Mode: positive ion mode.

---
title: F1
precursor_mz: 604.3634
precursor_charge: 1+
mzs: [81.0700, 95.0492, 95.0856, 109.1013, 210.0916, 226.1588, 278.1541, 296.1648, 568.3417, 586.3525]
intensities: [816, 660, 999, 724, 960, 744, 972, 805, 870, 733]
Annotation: Ion formula probably C37H50NO6+. Estimated probability 0.74. Retention 6.3 min.
Peak formulas, by exact mass: 586.3525 C37H48NO5+ loss of H2O; 568.3417 C37H46NO4+ loss of 2 H2O; 296.1648 C19H22NO2+; 278.1541 C19H20NO+; 226.1588 C16H20N+; 210.0916 C14H12NO+; 109.1013 C8H13+; 95.0856 C7H11+; 95.0492 C6H7O+; 81.0700 C6H9+

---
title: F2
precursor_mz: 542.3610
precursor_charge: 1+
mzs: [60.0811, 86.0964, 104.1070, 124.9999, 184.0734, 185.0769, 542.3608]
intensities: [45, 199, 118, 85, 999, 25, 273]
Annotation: The ion is C29H53NO6P+. Estimated probability 0.99. Retention 6.3 min.
Ranked candidates for C29H53NO6P [M]+: CCCCCC=CCC=CCC=CCC=CCCCC(=O)OC(CC)COP(=O)(O)OCC[N+](C)(C)C 10%; CC(CCC(=O)O)C1CCC2C3CCC4CC(OP(=O)(O)OCC[N+](C)(C)C)CCC4(C)C3CCC12C 4%; other 86%
Peak formulas, by exact mass: 542.3608 C29H53NO6P+ precursor; 184.0734 C5H15NO4P+; 124.9999 C2H6O4P+; 104.1070 C5H14NO+; 86.0964 C5H12N+; 60.0811 C3H10N+

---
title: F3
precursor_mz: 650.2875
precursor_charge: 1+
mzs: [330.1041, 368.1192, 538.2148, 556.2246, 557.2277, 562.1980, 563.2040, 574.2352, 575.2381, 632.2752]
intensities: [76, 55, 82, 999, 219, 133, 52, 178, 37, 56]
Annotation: Unassigned. Retention 6.3 min.

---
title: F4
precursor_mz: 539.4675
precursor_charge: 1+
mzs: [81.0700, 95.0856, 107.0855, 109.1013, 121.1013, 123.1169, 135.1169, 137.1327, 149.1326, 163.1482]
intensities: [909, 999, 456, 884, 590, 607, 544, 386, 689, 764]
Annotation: Formula only (level 4): C33H62O5, [M+H]+. Retention 6.3 min.
Peak formulas, by exact mass: 163.1482 C12H19+; 149.1326 C11H17+; 137.1327 C10H17+; 135.1169 C10H15+; 123.1169 C9H15+; 121.1013 C9H13+; 109.1013 C8H13+; 107.0855 C8H11+; 95.0856 C7H11+; 81.0700 C6H9+

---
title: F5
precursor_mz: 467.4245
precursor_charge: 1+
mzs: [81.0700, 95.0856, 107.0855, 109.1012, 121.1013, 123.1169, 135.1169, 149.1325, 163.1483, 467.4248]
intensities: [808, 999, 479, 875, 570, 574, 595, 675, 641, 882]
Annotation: The ion is C33H55O+. Class: Prenol lipids. Estimated probability 0.99. Retention 6.4 min.
Peak formulas, by exact mass: 467.4248 C33H55O+ precursor; 163.1483 C12H19+; 149.1325 C11H17+; 135.1169 C10H15+; 123.1169 C9H15+; 121.1013 C9H13+; 109.1012 C8H13+; 107.0855 C8H11+; 95.0856 C7H11+; 81.0700 C6H9+

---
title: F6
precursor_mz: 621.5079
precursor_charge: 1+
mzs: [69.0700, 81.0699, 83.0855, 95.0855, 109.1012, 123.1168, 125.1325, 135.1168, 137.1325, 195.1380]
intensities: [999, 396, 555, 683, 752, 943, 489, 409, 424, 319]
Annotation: Ion formula probably C38H69O6+. Estimated probability 0.88. Retention 6.4 min.
Peak formulas, by exact mass: 195.1380 C12H19O2+; 137.1325 C10H17+; 135.1168 C10H15+; 125.1325 C9H17+; 123.1168 C9H15+; 109.1012 C8H13+; 95.0855 C7H11+; 83.0855 C6H11+; 81.0699 C6H9+; 69.0700 C5H9+

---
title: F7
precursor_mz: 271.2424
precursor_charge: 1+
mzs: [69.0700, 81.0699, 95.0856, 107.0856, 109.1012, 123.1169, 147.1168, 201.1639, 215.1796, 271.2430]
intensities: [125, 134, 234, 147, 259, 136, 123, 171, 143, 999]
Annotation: The ion is C20H31+. Estimated probability 1.00. Retention 6.4 min.
Peak formulas, by exact mass: 271.2430 C20H31+ precursor; 215.1796 C16H23+ loss of C4H8; 201.1639 C15H21+ loss of C5H10; 147.1168 C11H15+; 123.1169 C9H15+; 109.1012 C8H13+; 107.0856 C8H11+; 95.0856 C7H11+; 81.0699 C6H9+; 69.0700 C5H9+

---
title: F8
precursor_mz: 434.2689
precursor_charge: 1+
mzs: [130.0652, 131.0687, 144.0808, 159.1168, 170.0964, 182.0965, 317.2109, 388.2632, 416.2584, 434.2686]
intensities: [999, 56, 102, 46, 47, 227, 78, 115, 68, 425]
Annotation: C28H36NO3+; most likely C28H35NO3 as [M+H]+. No structure assigned. Estimated probability 0.85. Retention 6.5 min.
Peak formulas, by exact mass: 434.2686 C28H36NO3+ precursor; 416.2584 C28H34NO2+ loss of H2O; 388.2632 C27H34NO+ loss of CH2O2; 317.2109 C20H29O3+; 182.0965 C13H12N+; 170.0964 C12H12N+; 159.1168 C12H15+; 144.0808 C10H10N+; 130.0652 C9H8N+

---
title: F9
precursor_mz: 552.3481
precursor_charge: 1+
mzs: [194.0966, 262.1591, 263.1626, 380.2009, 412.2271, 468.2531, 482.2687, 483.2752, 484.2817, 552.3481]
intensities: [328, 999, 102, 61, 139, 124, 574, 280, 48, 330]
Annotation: Unassigned. Retention 6.6 min.

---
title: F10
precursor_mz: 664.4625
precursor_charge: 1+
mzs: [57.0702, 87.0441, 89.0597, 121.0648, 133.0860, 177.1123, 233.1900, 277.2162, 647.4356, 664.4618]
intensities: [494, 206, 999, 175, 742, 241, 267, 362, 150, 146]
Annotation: The ion is C34H66NO11+. Estimated probability 1.00. Retention 6.6 min.
Peak formulas, by exact mass: 664.4618 C34H66NO11+ precursor; 647.4356 C34H63O11+ loss of NH3; 277.2162 C18H29O2+; 233.1900 C16H25O+; 177.1123 C8H17O4+; 133.0860 C6H13O3+; 121.0648 C8H9O+; 89.0597 C4H9O2+; 87.0441 C4H7O2+; 57.0702 C4H9+

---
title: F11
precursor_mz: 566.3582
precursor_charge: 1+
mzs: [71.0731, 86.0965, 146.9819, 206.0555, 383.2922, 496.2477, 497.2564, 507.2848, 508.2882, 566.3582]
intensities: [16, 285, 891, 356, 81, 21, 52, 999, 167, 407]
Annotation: The ion is C29H54NNaO6P+. Another ion of the same compound would help confirm this. Estimated probability 0.95. Retention 6.7 min.
Peak formulas, by exact mass: 566.3582 C29H54NNaO6P+ precursor; 507.2848 C26H45NaO6P+ loss of C3H9N; 206.0555 C5H14NNaO4P+; 146.9819 C2H5NaO4P+; 86.0965 C5H12N+

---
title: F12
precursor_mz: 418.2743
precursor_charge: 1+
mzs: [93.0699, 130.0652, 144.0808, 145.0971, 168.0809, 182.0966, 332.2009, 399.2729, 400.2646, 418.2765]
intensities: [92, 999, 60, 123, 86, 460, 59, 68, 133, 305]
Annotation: The ion is C28H36NO2+. Estimated probability 0.99. Retention 6.7 min.
Peak formulas, by exact mass: 418.2765 C28H36NO2+ precursor; 400.2646 C28H34NO+ loss of H2O; 332.2009 C23H26NO+ loss of C5H10O; 182.0966 C13H12N+; 168.0809 C12H10N+; 144.0808 C10H10N+; 130.0652 C9H8N+; 93.0699 C7H9+

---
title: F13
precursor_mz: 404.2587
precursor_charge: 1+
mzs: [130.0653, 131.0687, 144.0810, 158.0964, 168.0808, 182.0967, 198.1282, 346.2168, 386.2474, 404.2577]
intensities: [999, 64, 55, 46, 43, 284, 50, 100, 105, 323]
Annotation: The ion is C27H34NO2+. Estimated probability 1.00. Retention 6.8 min.
Peak formulas, by exact mass: 404.2577 C27H34NO2+ precursor; 386.2474 C27H32NO+ loss of H2O; 346.2168 C24H28NO+ loss of C3H6O; 198.1282 C14H16N+; 182.0967 C13H12N+; 168.0808 C12H10N+; 158.0964 C11H12N+; 144.0810 C10H10N+; 130.0653 C9H8N+

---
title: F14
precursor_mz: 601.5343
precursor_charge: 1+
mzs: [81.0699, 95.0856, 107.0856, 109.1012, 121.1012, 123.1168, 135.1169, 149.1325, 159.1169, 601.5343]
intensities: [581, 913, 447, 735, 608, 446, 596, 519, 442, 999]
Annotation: Level 4: C43H69O+. Retention 6.8 min.
Peak formulas, by exact mass: 601.5343 C43H69O+ precursor; 159.1169 C12H15+; 149.1325 C11H17+; 135.1169 C10H15+; 123.1168 C9H15+; 121.1012 C9H13+; 109.1012 C8H13+; 107.0856 C8H11+; 95.0856 C7H11+; 81.0699 C6H9+

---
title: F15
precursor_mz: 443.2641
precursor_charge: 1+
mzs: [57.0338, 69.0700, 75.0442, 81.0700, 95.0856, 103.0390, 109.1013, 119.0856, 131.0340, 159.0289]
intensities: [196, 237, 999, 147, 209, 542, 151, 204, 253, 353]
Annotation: Ion formula probably C23H39O8+. Estimated probability 0.81. Retention 6.8 min.
Peak formulas, by exact mass: 159.0289 C6H7O5+; 131.0340 C5H7O4+; 119.0856 C9H11+; 109.1013 C8H13+; 103.0390 C4H7O3+; 95.0856 C7H11+; 81.0700 C6H9+; 75.0442 C3H7O2+; 69.0700 C5H9+; 57.0338 C3H5O+

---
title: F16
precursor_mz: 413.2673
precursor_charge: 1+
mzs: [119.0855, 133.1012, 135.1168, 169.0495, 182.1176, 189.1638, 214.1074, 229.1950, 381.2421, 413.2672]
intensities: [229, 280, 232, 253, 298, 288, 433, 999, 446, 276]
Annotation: The ion is C26H37O4+. Estimated probability 0.98. Retention 6.8 min.
Peak formulas, by exact mass: 413.2672 C26H37O4+ precursor; 381.2421 C25H33O3+ loss of CH4O; 229.1950 C17H25+; 189.1638 C14H21+; 169.0495 C8H9O4+; 135.1168 C10H15+; 133.1012 C10H13+; 119.0855 C9H11+

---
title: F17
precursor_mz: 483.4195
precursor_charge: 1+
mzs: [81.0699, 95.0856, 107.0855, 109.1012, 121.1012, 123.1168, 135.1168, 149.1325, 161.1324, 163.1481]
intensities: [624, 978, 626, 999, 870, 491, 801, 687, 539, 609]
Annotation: The ion is C33H55O2+. Estimated probability 0.97. Retention 6.8 min.
Peak formulas, by exact mass: 163.1481 C12H19+; 161.1324 C12H17+; 149.1325 C11H17+; 135.1168 C10H15+; 123.1168 C9H15+; 121.1012 C9H13+; 109.1012 C8H13+; 107.0855 C8H11+; 95.0856 C7H11+; 81.0699 C6H9+

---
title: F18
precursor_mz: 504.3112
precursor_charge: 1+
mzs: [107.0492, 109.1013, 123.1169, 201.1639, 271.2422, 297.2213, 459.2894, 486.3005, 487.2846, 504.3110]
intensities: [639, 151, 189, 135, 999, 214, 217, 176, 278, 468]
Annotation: The ion is C32H42NO4+. Estimated probability 1.00. Retention 6.9 min.
Peak formulas, by exact mass: 504.3110 C32H42NO4+ precursor; 487.2846 C32H39O4+ loss of NH3; 486.3005 C32H40NO3+ loss of H2O; 459.2894 C31H39O3+ loss of CH3NO; 297.2213 C21H29O+; 271.2422 C20H31+; 201.1639 C15H21+; 123.1169 C9H15+; 109.1013 C8H13+; 107.0492 C7H7O+

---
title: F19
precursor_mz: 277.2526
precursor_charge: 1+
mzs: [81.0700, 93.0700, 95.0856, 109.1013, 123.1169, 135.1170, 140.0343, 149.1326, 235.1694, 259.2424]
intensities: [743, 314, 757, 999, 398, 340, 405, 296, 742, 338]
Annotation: The ion is C19H33O+. Estimated probability 1.00. Retention 7.0 min.
Peak formulas, by exact mass: 259.2424 C19H31+ loss of H2O; 149.1326 C11H17+; 135.1170 C10H15+; 123.1169 C9H15+; 109.1013 C8H13+; 95.0856 C7H11+; 93.0700 C7H9+; 81.0700 C6H9+

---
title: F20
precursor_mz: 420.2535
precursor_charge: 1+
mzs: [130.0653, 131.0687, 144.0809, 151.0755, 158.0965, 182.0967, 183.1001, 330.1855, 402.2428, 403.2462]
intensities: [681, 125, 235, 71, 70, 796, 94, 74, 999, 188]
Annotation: The ion is C27H34NO3+. Estimated probability 1.00. Retention 7.1 min.
Peak formulas, by exact mass: 402.2428 C27H32NO2+ loss of H2O; 330.1855 C23H24NO+ loss of C4H10O2; 182.0967 C13H12N+; 158.0965 C11H12N+; 151.0755 C9H11O2+; 144.0809 C10H10N+; 130.0653 C9H8N+

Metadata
Species named by the depositors: Alternaria
Mass spectrometer: Q Exactive
Material: fungal culture extract
Method: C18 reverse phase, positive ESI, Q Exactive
Extract: ethyl acetate
Time: 3 weeks
Study: Chemical and Genetic Fungal Diversity
